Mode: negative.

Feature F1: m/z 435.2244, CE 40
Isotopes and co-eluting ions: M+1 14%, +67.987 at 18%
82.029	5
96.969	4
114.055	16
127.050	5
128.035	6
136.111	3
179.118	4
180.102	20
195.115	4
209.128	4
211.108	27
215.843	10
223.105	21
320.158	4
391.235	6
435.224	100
Ion formula C21H31N4O6-; adduct and structure open. Class: Polypeptides. Retention time: 3.9 min.
Annotated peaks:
m/z 82.029 C4H4NO-
m/z 114.055 C5H8NO2-
m/z 127.050 C5H7N2O2-
m/z 128.035 C5H6NO3-
m/z 136.111 C9H14N-
m/z 179.118 C10H15N2O-
m/z 180.102 C10H14NO2-
m/z 195.115 C15H15-
m/z 209.128 C11H17N2O2-
m/z 211.108 C10H15N2O3-
m/z 223.105 C11H15N2O3-
m/z 320.158 C16H22N3O4-
m/z 435.224 C21H31N4O6- (precursor)

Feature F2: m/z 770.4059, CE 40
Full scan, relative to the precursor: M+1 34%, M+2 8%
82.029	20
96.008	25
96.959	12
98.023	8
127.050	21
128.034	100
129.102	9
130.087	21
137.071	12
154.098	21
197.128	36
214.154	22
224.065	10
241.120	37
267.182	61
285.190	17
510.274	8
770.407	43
No annotation. Retention time: 3.9 min.

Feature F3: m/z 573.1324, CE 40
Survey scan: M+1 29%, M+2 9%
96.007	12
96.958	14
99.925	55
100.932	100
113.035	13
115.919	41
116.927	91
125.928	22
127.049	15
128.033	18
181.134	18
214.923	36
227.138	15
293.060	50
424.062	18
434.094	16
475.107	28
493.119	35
No confident match or formula. Retention time: 3.9 min.
